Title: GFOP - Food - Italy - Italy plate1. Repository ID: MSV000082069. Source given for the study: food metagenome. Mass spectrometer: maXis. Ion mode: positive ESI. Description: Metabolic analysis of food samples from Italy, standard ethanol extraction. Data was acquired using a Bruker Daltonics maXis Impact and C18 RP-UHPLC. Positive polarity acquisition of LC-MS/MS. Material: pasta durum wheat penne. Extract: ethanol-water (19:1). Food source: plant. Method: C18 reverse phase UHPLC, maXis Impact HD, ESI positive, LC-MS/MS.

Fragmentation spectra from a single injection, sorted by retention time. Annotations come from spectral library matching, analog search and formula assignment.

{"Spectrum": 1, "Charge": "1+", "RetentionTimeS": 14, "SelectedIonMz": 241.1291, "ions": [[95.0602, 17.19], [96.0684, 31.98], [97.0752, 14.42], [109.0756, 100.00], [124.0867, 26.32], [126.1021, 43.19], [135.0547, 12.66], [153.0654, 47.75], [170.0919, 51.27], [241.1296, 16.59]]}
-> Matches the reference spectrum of Anserine. Formula C10H16N4O3, ion [M+H]+, structure Cn1cncc1CC(N=C(O)CCN)C(=O)O.
Peak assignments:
m/z 241.1296 C10H17N4O3+ precursor
m/z 170.0919 C7H12N3O2+
m/z 153.0654 C7H9N2O2+ (piece *C(Cc1cncn1C)C(=O)O)
m/z 135.0547 C7H7N2O+
m/z 126.1021 C6H12N3+
m/z 124.0867 C6H10N3+
m/z 109.0756 C6H9N2+
m/z 97.0752 C5H9N2+ (piece *Cc1cncn1C)
m/z 95.0602 C5H7N2+ (piece *Cc1cncn1C)

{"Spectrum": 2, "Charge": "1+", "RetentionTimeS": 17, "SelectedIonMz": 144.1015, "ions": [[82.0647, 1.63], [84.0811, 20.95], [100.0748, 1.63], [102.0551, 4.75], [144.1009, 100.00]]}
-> The ion is C7H14NO2+.
Peak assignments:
m/z 144.1009 C7H14NO2+ precursor
m/z 102.0551 C4H8NO2+
m/z 100.0748 C5H10NO+
m/z 84.0811 C5H10N+
m/z 82.0647 C5H8N+

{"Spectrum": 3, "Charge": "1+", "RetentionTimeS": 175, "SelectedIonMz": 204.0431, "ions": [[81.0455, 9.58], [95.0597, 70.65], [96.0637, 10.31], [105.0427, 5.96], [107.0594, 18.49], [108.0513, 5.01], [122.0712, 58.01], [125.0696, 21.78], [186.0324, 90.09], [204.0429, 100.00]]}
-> Likely formula C6H9N3O3S ([M+H]+, ion C6H10N3O3S+).
Peak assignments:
m/z 204.0429 C6H10N3O3S+ precursor
m/z 186.0324 C6H8N3O2S+
m/z 122.0712 C6H8N3+
m/z 107.0594 C6H7N2+
m/z 95.0597 C5H7N2+
m/z 81.0455 C4H5N2+

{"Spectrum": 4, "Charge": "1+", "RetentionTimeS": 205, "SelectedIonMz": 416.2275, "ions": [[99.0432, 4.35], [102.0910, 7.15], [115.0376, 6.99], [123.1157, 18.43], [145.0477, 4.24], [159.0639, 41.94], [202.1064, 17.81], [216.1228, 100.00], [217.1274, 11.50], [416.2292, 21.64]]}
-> Likely formula C20H33NO8 ([M+H]+, ion C20H34NO8+).
Structure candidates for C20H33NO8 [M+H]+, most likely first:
COC(=O)CCC(=O)OCCN1C(C)(C)CC(OC(=O)CCC(=O)O)CC1(C)C (in silico) (17%)
other (83%)
Peak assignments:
m/z 416.2292 C20H34NO8+ precursor
m/z 216.1228 C10H18NO4+
m/z 202.1064 C9H16NO4+
m/z 159.0639 C7H11O4+
m/z 123.1157 C9H15+
m/z 102.0910 C5H12NO+
m/z 99.0432 C5H7O2+

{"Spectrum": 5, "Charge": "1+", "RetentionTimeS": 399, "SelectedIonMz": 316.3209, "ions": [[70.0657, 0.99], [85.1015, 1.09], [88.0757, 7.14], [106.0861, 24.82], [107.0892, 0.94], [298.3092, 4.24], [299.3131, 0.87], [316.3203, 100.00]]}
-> The ion is C19H42NO2+.
Peak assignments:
m/z 316.3203 C19H42NO2+ precursor
m/z 298.3092 C19H40NO+
m/z 85.1015 C6H13+

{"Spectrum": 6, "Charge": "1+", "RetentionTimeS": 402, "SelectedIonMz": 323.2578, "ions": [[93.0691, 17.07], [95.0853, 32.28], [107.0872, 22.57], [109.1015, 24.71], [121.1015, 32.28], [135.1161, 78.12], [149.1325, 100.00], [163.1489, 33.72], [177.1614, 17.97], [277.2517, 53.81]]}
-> Neutral formula C20H34O3 ([M+H]+); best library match Imbricatolic Acid, SMILES C=C1CCC2C(C)(C(=O)O)CCCC2(C)C1CCC(C)CCO.
Peak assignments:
m/z 277.2517 C19H33O+
m/z 149.1325 C11H17+
m/z 135.1161 C10H15+
m/z 121.1015 C9H13+
m/z 109.1015 C8H13+
m/z 95.0853 C7H11+
m/z 93.0691 C7H9+

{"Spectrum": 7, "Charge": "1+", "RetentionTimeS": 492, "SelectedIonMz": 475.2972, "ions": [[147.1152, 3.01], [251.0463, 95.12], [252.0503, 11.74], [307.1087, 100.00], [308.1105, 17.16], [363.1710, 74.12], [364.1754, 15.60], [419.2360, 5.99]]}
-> Likely formula C28H43O4P ([M+H]+, ion C28H44O4P+). Class: Organic phosphoric acids and derivatives.
Structure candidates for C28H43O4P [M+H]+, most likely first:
bis(2,4-ditert-butylphenyl) hydrogen phosphate, CC(C)(C)c1ccc(OP(=O)(O)Oc2ccc(C(C)(C)C)cc2C(C)(C)C)c(C(C)(C)C)c1 (30%)
bis(2,6-ditert-butylphenyl) hydrogen phosphate, CC(C)(C)c1cccc(C(C)(C)C)c1OP(=O)(O)Oc1c(C(C)(C)C)cccc1C(C)(C)C (7%)
CC(C)(C)CC(C)(C)c1ccc(OP(=O)(O)Oc2ccc(C(C)(C)CC(C)(C)C)cc2)cc1 (4%)
bis(3,5-ditert-butylphenyl) hydrogen phosphate, CC(C)(C)c1cc(OP(=O)(O)Oc2cc(C(C)(C)C)cc(C(C)(C)C)c2)cc(C(C)(C)C)c1 (3%)
other (56%)
Peak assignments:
m/z 363.1710 C20H28O4P+
m/z 307.1087 C16H20O4P+
m/z 251.0463 C12H12O4P+

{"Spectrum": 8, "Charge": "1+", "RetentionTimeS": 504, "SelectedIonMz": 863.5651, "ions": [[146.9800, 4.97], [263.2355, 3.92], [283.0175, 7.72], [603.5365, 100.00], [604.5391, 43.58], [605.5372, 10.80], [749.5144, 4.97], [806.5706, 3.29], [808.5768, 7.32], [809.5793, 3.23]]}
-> Likely formula C45H83O13P ([M+H]+, ion C45H84O13P+). Class: Glycerophospholipids.
Peak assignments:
m/z 603.5365 C39H71O4+

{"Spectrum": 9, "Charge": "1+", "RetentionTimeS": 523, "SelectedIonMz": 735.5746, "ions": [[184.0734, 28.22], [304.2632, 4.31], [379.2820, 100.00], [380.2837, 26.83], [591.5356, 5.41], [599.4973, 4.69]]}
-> The ion is C42H80NaO8+. Class: Glycerolipids.
Peak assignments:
m/z 599.4973 C37H68NaO4+
m/z 591.5356 C38H71O4+
m/z 184.0734 C9H12O4+•

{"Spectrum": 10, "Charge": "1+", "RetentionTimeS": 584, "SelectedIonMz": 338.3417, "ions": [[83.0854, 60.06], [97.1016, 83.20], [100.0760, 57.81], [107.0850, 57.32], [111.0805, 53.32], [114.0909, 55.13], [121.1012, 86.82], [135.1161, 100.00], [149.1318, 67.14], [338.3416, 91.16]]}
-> FA 22:1 amide, C22H43NO, [M+H]+ (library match).
Peak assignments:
m/z 338.3416 C22H44NO+ precursor
m/z 149.1318 C11H17+
m/z 135.1161 C10H15+
m/z 121.1012 C9H13+
m/z 114.0909 C6H12NO+
m/z 111.0805 C7H11O+
m/z 107.0850 C8H11+
m/z 100.0760 C5H10NO+
m/z 97.1016 C7H13+
m/z 83.0854 C6H11+
